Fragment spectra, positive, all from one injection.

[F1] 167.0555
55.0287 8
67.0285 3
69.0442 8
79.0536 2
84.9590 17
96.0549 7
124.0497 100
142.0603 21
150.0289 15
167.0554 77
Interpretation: Peaks explained: 150.0289 C6H4N3O2+, 124.0497 C5H6N3O+, 96.0549 C4H6N3+, 69.0442 C3H5N2+, 55.0287 C2H3N2+. Composition C6H7N4O2+; not identified further. (p = 1.00). Retention 279 s.

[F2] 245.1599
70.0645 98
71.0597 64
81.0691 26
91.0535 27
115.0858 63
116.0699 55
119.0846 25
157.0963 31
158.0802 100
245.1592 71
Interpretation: Assigned ions: 158.0802 C7H12NO3+, 71.0597 C3H7N2+, 70.0645 C4H8N+. Ion C10H21N4O3+, likely [M+H]+ of C10H20N4O3; structure open. Likely class: Carboxylic acids and derivatives. (p = 0.99). Retention 227 s.
Ranked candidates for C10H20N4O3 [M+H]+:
  CN=C(NC)NCCCC(NC(C)=O)C(=O)O (in silico), p=21%
  not listed, p=79%

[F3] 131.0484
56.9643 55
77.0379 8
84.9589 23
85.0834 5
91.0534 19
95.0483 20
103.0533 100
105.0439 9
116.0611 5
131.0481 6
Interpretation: Peaks explained: 103.0533 C8H7+, 77.0379 C6H5+. Composition C9H7O+; not identified further. (p = 1.00). Retention 312 s.

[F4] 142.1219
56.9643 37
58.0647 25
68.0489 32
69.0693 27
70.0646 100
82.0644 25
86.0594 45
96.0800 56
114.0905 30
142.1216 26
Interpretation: Peaks explained: 96.0800 C6H10N+, 86.0594 C4H8NO+, 70.0646 C4H8N+, 68.0489 C4H6N+. Composition C8H16NO+; not identified further. (p = 0.93). Retention 200 s.

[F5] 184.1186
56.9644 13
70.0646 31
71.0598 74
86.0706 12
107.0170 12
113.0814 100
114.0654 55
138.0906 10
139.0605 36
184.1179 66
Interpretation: Ion C7H14N5O+, likely [M+H]+ of C7H13N5O; structure open. (p = 0.93). Retention 179 s.

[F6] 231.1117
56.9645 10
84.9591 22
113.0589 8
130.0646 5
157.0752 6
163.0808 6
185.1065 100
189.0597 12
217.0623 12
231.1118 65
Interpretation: Main product ions: 185.1065 C12H13N2+, 157.0752 C10H9N2+, 130.0646 C9H8N+, 113.0589 C6H9O2+. Ion C13H15N2O2+, likely [M+H]+ of C13H14N2O2; structure open. (p = 0.93). Retention 391 s.
Ranked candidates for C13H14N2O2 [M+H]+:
  O=C(O)C1CCCN1c1c[nH]c2ccccc12 (in silico), p=6%
  2-(4-phenylpyrazol-1-yl)butanoic acid, CCC(C(=O)O)n1cc(-c2ccccc2)cn1, p=4%
  1-(1H-indol-2-yl)pyrrolidine-2-carboxylic acid, O=C(O)C1CCCN1c1cc2ccccc2[nH]1, p=3%
  not listed, p=87%

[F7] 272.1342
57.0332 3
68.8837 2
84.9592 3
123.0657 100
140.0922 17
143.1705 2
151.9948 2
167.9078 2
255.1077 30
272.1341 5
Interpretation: Fragments: 255.1077 C10H15N4O4+, 140.0922 C5H10N5+, 123.0657 C5H7N4+. Ion C10H18N5O4+, likely [M+H]+ of C10H17N5O4; structure open. Likely class: Purine nucleosides. (p = 0.99). Retention 175 s.

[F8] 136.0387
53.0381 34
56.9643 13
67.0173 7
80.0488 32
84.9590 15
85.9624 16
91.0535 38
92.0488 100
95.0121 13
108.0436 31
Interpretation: Peaks explained: 108.0436 C6H6NO+, 95.0121 C5H3O2+, 92.0488 C6H6N+, 80.0488 C5H6N+, 67.0173 C4H3O+, 53.0381 C4H5+. Composition C7H6NO2+; not identified further. (p = 1.00). Retention 240 s.
Ranked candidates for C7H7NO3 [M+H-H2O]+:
  1-methyl-4-oxopyridine-3-carboxylic acid, Cn1ccc(=O)c(C(=O)O)c1, p=10%
  not listed, p=90%

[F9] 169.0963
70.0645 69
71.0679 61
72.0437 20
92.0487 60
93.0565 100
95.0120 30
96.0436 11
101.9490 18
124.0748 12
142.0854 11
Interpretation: Composition C8H13N2O2+; not identified further. (p = 0.99). Retention 318 s.

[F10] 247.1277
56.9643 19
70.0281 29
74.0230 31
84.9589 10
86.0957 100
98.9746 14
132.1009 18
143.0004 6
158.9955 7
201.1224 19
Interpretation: Main product ions: 201.1224 C9H17N2O3+, 132.1009 C6H14NO2+, 86.0957 C5H12N+, 74.0230 C2H4NO2+, 70.0281 C3H4NO+. Ion C10H19N2O5+, likely [M+H]+ of C10H18N2O5; structure open. (p = 0.99). Retention 382 s.
Ranked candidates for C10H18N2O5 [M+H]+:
  beta-Aspartylleucine, CC(C)CC(NC(=O)CC(N)C(=O)O)C(=O)O, p=18%
  Leu-Asp, CC(C)CC(N)C(=O)NC(CC(=O)O)C(=O)O, p=5%
  not listed, p=77%

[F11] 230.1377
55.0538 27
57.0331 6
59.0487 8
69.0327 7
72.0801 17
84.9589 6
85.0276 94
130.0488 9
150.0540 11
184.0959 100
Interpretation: Peaks explained: 184.0959 C9H14NO3+, 85.0276 C4H5O2+, 55.0538 C4H7+. Level 3: CAR 4:1 | C11H19NO4 | [M+H]+. Retention 293 s.

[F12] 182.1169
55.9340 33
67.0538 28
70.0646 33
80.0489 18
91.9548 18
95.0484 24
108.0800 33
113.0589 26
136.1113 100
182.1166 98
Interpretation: Fragments: 136.1113 C9H14N+, 108.0800 C7H10N+, 70.0646 C4H8N+. Composition C10H16NO2+; not identified further. (p = 0.99). Retention 176 s.

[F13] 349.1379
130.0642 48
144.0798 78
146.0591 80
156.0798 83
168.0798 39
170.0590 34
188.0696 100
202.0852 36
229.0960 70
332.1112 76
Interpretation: Fragments: 332.1112 C17H18NO6+, 229.0960 C13H13N2O2+, 188.0696 C11H10NO2+, 156.0798 C11H10N+, 146.0591 C9H8NO+, 144.0798 C10H10N+. Composition C17H21N2O6+; not identified further. (p = 1.00). Retention 391 s.

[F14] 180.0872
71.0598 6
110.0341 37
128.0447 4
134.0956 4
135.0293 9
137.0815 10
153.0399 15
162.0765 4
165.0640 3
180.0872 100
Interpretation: Fragment formulas: 137.0815 C6H9N4+, 110.0341 C4H4N3O+. Ion C7H10N5O+, likely [M+H]+ of C7H9N5O; structure open. Likely class: Imidazopyrimidines. (p = 0.98). Retention 369 s.
Ranked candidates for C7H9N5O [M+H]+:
  CN(C)c1nc2nc[nH]c2c(=O)[nH]1, p=50%
  not listed, p=50%

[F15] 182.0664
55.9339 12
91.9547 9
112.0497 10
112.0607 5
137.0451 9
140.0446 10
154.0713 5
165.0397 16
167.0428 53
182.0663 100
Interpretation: Fragments: 165.0397 C6H5N4O2+, 140.0446 C5H6N3O2+, 137.0451 C5H5N4O+, 112.0497 C4H6N3O+. Ion C6H8N5O2+, likely [M+H]+ of C6H7N5O2; structure open. (p = 0.99). Retention 278 s.
Ranked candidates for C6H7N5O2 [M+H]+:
  2-imino-7-methyl-3H-purine-6,8-diol, Cn1c(=O)[nH]c2[nH]c(N)nc(=O)c21, p=10%
  not listed, p=90%

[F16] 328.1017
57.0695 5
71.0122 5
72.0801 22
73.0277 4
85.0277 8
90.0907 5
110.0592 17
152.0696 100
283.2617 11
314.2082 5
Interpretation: Losses: C6H8O6 (an anhydro-hexuronic acid) to 152.0696. Level 3: C14H17NO8 | [M+H]+ | Acetaminophen glucuronide or isomer | O=C(C)Nc1ccc(OC2OC(C(=O)O)C(O)C(O)C2O)cc1. Retention 275 s.

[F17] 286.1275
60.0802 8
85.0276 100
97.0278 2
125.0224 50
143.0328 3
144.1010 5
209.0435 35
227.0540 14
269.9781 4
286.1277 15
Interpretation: Fragment formulas: 227.0540 C10H11O6+, 209.0435 C10H9O5+, 125.0224 C6H5O3+, 85.0276 C4H5O2+. Composition C13H20NO6+; not identified further. (p = 0.99). Retention 244 s.

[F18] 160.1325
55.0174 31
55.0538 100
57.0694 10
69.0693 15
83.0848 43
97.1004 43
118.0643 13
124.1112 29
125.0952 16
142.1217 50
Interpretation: Fragments: 142.1217 C8H16NO+, 124.1112 C8H14N+, 97.1004 C7H13+, 83.0848 C6H11+, 55.0538 C4H7+, 55.0174 C3H3O+. C8H17NO2, seen as [M+H]+. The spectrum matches Pregabalin, CC(C)CC(CN)CC(=O)O (MSI level 2). Retention 407 s.

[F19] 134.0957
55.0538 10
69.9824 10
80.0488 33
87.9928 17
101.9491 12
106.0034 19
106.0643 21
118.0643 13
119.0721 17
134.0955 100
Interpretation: Assigned ions: 118.0643 C8H8N+, 106.0643 C7H8N+, 80.0488 C5H6N+, 55.0538 C4H7+. Composition C9H12N+; not identified further. (p = 0.94). Retention 385 s.

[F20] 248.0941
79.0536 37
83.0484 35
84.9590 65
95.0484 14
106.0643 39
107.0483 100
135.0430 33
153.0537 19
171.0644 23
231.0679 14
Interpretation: Assigned ions: 107.0483 C7H7O+, 79.0536 C6H7+. Composition C10H18NO4S+; not identified further. (p = 0.99). Retention 363 s.

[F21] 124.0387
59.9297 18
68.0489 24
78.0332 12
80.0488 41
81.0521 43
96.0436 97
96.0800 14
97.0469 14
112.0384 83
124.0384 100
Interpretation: Peaks explained: 96.0436 C5H6NO+, 80.0488 C5H6N+, 68.0489 C4H6N+. Composition C6H6NO2+; not identified further. May be an in-source fragment. (p = 1.00). Retention 316 s.

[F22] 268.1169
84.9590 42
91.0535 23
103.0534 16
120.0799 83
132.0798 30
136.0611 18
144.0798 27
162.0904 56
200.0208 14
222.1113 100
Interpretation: Fragment formulas: 222.1113 C12H16NO3+, 162.0904 C10H12NO+, 132.0798 C9H10N+, 120.0799 C8H10N+. Ion C13H18NO5+, likely [M+H]+ of C13H17NO5; structure open. (p = 0.91). Retention 320 s.

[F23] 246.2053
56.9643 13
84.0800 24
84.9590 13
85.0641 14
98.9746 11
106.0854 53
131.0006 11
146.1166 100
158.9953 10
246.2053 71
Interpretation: Assigned ions: 146.1166 C7H16NO2+, 106.0854 C4H12NO2+, 85.0641 C5H9O+, 84.0800 C5H10N+. Ion C13H28NO3+, likely [M+H]+ of C13H27NO3; structure open. (p = 0.99). Retention 269 s.
Ranked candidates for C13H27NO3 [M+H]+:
  CC(C)(O)CON1C(C)(C)CC(O)CC1(C)C, p=13%
  CC1(C)CC(O)CC(C)(C)N1CCOCCO (in silico), p=12%
  CC1(C)CC(O)CC(C)(C)N1C(C)(O)CCO, p=4%
  not listed, p=71%

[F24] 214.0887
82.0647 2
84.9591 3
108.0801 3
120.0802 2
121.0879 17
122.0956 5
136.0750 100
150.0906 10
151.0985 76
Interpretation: Peaks explained: 150.0906 C9H12NO+, 136.0750 C8H10NO+, 122.0956 C8H12N+. Ion C10H16NO2S+, likely [M+H]+ of C10H15NO2S; structure open. (p = 0.97). Retention 371 s.
Ranked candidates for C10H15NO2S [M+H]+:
  4-methoxy-3,5-dimethyl-2-(methylsulfinylmethyl)pyridine, COc1c(C)cnc(CS(C)=O)c1C, p=45%
  not listed, p=55%

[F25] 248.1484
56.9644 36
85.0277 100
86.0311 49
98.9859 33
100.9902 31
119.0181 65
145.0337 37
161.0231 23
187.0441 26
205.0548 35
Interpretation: [M+H]+ of CAR 4:0;O, C11H21NO5 (rule-based lipid annotation). Retention 179 s.

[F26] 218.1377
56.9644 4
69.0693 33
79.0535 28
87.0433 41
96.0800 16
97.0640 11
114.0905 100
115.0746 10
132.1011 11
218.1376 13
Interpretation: Main product ions: 114.0905 C6H12NO+, 87.0433 C4H7O2+, 69.0693 C5H9+. Composition C10H20NO4+; not identified further. Likely class: Fatty Acyls. (p = 1.00). Retention 382 s.

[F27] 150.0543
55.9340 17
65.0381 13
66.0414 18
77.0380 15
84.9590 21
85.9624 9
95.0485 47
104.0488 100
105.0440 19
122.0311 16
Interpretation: Main product ions: 104.0488 C7H6N+, 95.0485 C6H7O+, 77.0380 C6H5+, 65.0381 C5H5+. Composition C8H8NO2+; not identified further. (p = 0.94). Retention 275 s.

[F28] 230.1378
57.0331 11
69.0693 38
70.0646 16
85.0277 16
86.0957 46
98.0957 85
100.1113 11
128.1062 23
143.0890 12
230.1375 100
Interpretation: Fragment formulas: 98.0957 C6H12N+, 86.0957 C5H12N+. Composition C11H20NO4+; not identified further. (p = 0.99). Retention 226 s.

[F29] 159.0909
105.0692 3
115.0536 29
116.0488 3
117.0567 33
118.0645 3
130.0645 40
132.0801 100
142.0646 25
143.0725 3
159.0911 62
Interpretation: Peaks explained: 132.0801 C9H10N+, 130.0645 C9H8N+. Composition C10H11N2+; not identified further. (p = 1.00). Retention 392 s.

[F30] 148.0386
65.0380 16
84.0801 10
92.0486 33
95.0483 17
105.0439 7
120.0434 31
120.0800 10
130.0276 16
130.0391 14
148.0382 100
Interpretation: Main product ions: 120.0434 C7H6NO+, 92.0486 C6H6N+, 65.0380 C5H5+. Ion C8H6NO2+, likely [M+H]+ of C8H5NO2; structure open. (p = 0.95). Retention 390 s.
Ranked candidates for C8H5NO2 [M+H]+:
  Isatin, O=C1C(O)=Nc2ccccc21, p=29%
  Phthalimide, O=C1N=C(O)c2ccccc21, p=8%
  not listed, p=63%

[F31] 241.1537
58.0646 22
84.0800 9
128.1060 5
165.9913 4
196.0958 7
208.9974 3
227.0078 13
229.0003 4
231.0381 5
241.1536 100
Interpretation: Fragments: 196.0958 C10H14NO3+, 128.1060 C7H14NO+, 84.0800 C5H10N+, 58.0646 C3H8N+. Composition C12H21N2O3+; not identified further. (p = 0.90). Retention 203 s.

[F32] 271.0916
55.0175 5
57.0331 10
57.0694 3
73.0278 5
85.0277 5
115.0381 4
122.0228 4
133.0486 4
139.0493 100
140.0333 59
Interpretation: Main product ions: 140.0333 C6H6NO3+, 139.0493 C6H7N2O2+, 57.0331 C3H5O+. Ion C11H15N2O6+, likely [M+H]+ of C11H14N2O6; structure open. (p = 0.86). Retention 275 s.
Ranked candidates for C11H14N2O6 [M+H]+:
  1 Beta-ribofuranosylpyridin-4-one 3-carboxamide, NC(=O)c1cn(C2OC(CO)C(O)C2O)ccc1=O, p=9%
  NC(=O)c1cccn(C2OC(CO)C(O)C2O)c1=O, p=6%
  not listed, p=85%

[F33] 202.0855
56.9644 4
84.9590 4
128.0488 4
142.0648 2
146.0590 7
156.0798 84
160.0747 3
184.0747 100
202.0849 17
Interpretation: Assigned ions: 184.0747 C12H10NO+, 156.0798 C11H10N+, 146.0590 C9H8NO+. Level 4: C12H11NO2 | [M+H]+. Retention 401 s.

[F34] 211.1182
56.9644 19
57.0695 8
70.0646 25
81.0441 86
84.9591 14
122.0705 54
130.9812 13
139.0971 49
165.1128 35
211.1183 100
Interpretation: Fragments: 165.1128 C8H13N4+, 139.0971 C6H11N4+, 122.0705 C6H8N3+, 81.0441 C4H5N2+, 70.0646 C4H8N+, 57.0695 C4H9+. Ion C9H15N4O2+, likely [M+H]+ of C9H14N4O2; structure open. (p = 0.91). Retention 157 s.
Ranked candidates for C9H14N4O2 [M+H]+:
  Cc1ncc(CNC(=O)C(C)O)c(N)n1 (in silico), p=18%
  not listed, p=82%

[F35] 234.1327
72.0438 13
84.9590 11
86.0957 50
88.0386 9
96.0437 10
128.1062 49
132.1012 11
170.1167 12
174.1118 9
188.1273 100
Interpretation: Main product ions: 188.1273 C9H18NO3+, 86.0957 C5H12N+. Ion C10H20NO5+, likely [M+H]+ of C10H19NO5; structure open. Likely class: Carboxylic acids and derivatives. (p = 0.94). Retention 227 s.
Ranked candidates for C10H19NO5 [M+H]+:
  CC(C)CC(NCC(O)CC(=O)O)C(=O)O (in silico), p=16%
  CC(C)CC(NCCC(O)C(=O)O)C(=O)O, p=11%
  not listed, p=73%

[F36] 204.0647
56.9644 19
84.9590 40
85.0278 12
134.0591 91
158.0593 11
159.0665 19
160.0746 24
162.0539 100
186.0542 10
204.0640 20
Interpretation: Peaks explained: 186.0542 C11H8NO2+, 162.0539 C9H8NO2+, 160.0746 C10H10NO+, 158.0593 C10H8NO+, 134.0591 C8H8NO+, 85.0278 C4H5O2+. Composition C11H10NO3+; not identified further. (p = 1.00). Retention 296 s.

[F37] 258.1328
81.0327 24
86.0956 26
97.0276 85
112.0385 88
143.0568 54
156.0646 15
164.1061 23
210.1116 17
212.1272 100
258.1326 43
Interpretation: Peaks explained: 212.1272 C11H18NO3+, 112.0385 C5H6NO2+, 97.0276 C5H5O2+, 86.0956 C5H12N+. Composition C12H20NO5+; not identified further. Likely class: Carboxylic acids and derivatives. (p = 0.99). Retention 239 s.

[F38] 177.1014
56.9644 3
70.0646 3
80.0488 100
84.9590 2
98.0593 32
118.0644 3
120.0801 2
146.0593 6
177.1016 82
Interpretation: The precursor loses CH5N (methylamine) to 146.0593. Diagnostic: 70.0646 pyrrolinium (proline/pyrrolidine immonium). Level 2: cotinine | C10H12N2O | [M+H]+ | C1(=O)CCC(c2cccnc2)N1C. Retention 209 s.

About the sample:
Organism: Homo sapiens
Acquired on: Orbitrap Fusion Lumos
Method: C18 HSS T3, positive mode
Extract: cold ethanol protein precipitation
Material: plasma (NIST RM 8231 suite)
Group: suite 1 material B
Project: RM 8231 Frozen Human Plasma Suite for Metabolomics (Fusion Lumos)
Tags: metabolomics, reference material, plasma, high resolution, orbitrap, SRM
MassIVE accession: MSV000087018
